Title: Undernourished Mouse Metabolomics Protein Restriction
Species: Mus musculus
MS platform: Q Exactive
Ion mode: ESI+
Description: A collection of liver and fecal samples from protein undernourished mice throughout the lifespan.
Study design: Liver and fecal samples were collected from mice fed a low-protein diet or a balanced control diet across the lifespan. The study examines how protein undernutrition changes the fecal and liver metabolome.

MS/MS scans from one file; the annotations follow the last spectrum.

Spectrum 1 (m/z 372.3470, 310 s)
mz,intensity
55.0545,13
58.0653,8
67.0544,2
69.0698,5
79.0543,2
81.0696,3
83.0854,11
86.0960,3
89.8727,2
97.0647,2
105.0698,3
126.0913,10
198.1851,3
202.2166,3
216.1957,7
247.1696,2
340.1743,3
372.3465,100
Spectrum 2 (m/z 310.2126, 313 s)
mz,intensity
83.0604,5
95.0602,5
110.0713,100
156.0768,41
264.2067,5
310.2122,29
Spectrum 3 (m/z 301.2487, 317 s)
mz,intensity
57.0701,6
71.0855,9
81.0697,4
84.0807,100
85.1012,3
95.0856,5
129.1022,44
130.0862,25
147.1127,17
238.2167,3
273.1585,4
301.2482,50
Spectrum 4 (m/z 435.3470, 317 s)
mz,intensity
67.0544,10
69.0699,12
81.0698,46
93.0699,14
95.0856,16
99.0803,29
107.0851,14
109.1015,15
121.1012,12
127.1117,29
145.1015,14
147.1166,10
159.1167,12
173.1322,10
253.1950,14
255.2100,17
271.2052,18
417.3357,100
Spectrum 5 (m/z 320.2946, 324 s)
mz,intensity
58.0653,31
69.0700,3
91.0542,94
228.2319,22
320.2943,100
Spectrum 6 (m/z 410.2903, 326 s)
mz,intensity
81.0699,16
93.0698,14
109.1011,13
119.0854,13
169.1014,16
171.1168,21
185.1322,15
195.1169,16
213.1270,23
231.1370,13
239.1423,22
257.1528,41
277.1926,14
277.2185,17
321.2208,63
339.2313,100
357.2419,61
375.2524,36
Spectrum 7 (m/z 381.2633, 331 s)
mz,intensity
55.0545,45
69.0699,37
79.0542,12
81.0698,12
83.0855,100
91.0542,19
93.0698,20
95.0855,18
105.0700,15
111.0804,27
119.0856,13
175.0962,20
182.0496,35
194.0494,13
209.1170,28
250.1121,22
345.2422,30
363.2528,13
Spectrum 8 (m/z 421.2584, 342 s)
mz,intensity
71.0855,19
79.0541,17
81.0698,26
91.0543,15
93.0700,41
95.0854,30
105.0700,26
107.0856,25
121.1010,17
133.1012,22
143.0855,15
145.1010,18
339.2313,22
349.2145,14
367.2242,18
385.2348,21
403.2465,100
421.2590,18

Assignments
1 (372.3470): Likely formula C22H46NO3 ([M]+, ion C22H46NO3+). Estimated probability 0.74.
Ranked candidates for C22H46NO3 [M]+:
- C[N+](C)(CCCCCCCCCCO)CCCCCCCCCC(=O)O (in silico) 17%
- not listed 83%
Annotated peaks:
- 372.3465 C22H46NO3+ precursor
- 216.1957 C12H26NO2+
- 202.2166 C12H28NO+
- 198.1851 C12H24NO+
- 126.0913 C7H12NO+
- 105.0698 C8H9+
- 97.0647 C6H9O+
- 86.0960 C5H12N+
- 83.0854 C6H11+
- 81.0696 C6H9+
- 79.0543 C6H7+
- 69.0698 C5H9+
- 67.0544 C5H7+
- 58.0653 C3H8N+
- 55.0545 C4H7+
2 (310.2126): C16H27N3O3, seen as [M+H]+. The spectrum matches C10:0 N-Acyl Histidine, CCCCCCCCCC(=O)NC(Cc1c[nH]cn1)C(=O)O (MSI level 2). Ambiguous: His-C10:0 (CCCCCCCCCC(=O)NC(Cc1ncc[nH]1)C(=O)O) fits too.
Annotated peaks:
- 310.2122 C16H28N3O3+ precursor
- 264.2067 C15H26N3O+ loss of CH2O2
- 156.0768 C6H10N3O2+
- 110.0713 C5H8N3+
- 95.0602 C5H7N2+
- 83.0604 C4H7N2+
3 (301.2487): Level 2: Lys-C10:0 | C16H32N2O3 | [M+H]+ | CCCCCCCCCC(=O)NC(CCCCN)C(=O)O The isomer C10:0 N-Acyl Lysine (CCCCCCCCCC(=O)NCCCCC(N)C(=O)O) fits about as well.
Annotated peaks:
- 301.2482 C16H33N2O3+ precursor
- 238.2167 C15H28NO+ loss of CH5NO2
- 147.1127 C6H15N2O2+
- 130.0862 C6H12NO2+
- 129.1022 C6H13N2O+
- 95.0856 C7H11+
- 85.1012 C6H13+
- 84.0807 C5H10N+
- 81.0697 C6H9+
- 71.0855 C5H11+
- 57.0701 C4H9+
4 (435.3470): Likely formula C27H46O4 ([M+H]+, ion C27H47O4+).
Annotated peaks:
- 417.3357 C27H45O3+ loss of H2O
- 173.1322 C13H17+
- 159.1167 C12H15+
- 147.1166 C11H15+
- 145.1015 C11H13+
- 127.1117 C8H15O+
- 121.1012 C9H13+
- 109.1015 C8H13+
- 107.0851 C8H11+
- 99.0803 C6H11O+
- 95.0856 C7H11+
- 93.0699 C7H9+
- 81.0698 C6H9+
- 69.0699 C5H9+
- 67.0544 C5H7+
5 (320.2946): Likely formula C21H38NO ([M]+, ion C21H38NO+).
Ranked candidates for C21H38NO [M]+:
- benzyl-(12-hydroxydodecyl)-dimethylazanium, C[N+](C)(CCCCCCCCCCCCO)Cc1ccccc1 48%
- benzyl-(2-hydroxydodecyl)-dimethylazanium, CCCCCCCCCCC(O)C[N+](C)(C)Cc1ccccc1 12%
- benzyl-(11-hydroxydodecyl)-dimethylazanium, CC(O)CCCCCCCCCC[N+](C)(C)Cc1ccccc1 10%
- not listed 30%
Annotated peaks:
- 320.2943 C21H38NO+ precursor
- 228.2319 C14H30NO+ loss of C7H8
- 91.0542 C7H7+
- 58.0653 C3H8N+
6 (410.2903): Likely formula C23H36O5 ([M+NH4]+, ion C23H40NO5+). Likely class: Steroids and steroid derivatives. Estimated probability 0.93.
Ranked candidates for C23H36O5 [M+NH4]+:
- CC(CC(=O)O)C1CCC2C3C(=O)CC4CC(O)CCC4(C)C3CC(O)C12C 48%
- CC12CCC(O)CC1CC(=O)C1C2CC(O)C2(C)C(CCCC(=O)O)CCC12 5%
- CC(CCC(=O)O)C1CCC2C3C(O)CC4CC(O)CCC4(C)C3CC3OC312 4%
- not listed 43%
Annotated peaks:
- 375.2524 C23H35O4+ loss of H2O + NH3
- 357.2419 C23H33O3+ loss of 2 H2O + NH3
- 339.2313 C23H31O2+ loss of H9NO3
- 321.2208 C23H29O+ loss of H11NO4
- 213.1270 C15H17O+
- 195.1169 C15H15+
- 185.1322 C14H17+
- 171.1168 C13H15+
- 169.1014 C13H13+
- 119.0854 C9H11+
- 109.1011 C8H13+
- 93.0698 C7H9+
- 81.0699 C6H9+
7 (381.2633): Tentative composition C22H37O5+. Estimated probability 0.71.
Annotated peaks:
- 363.2528 C22H35O4+ loss of H2O
- 345.2422 C22H33O3+ loss of 2 H2O
- 209.1170 C12H17O3+
- 175.0962 C8H15O4+
- 119.0856 C9H11+
- 111.0804 C7H11O+
- 105.0700 C8H9+
- 95.0855 C7H11+
- 93.0698 C7H9+
- 91.0542 C7H7+
- 83.0855 C6H11+
- 81.0698 C6H9+
- 79.0542 C6H7+
- 69.0699 C5H9+
- 55.0545 C4H7+
8 (421.2584): Ion formula C24H37O6+; adduct and structure open.
Annotated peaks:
- 421.2590 C24H37O6+ precursor
- 403.2465 C24H35O5+ loss of H2O
- 339.2313 C23H31O2+ loss of CH6O4
- 145.1010 C11H13+
- 143.0855 C11H11+
- 133.1012 C10H13+
- 121.1010 C9H13+
- 107.0856 C8H11+
- 105.0700 C8H9+
- 95.0854 C7H11+
- 93.0700 C7H9+
- 91.0543 C7H7+
- 81.0698 C6H9+
- 79.0541 C6H7+
- 71.0855 C5H11+
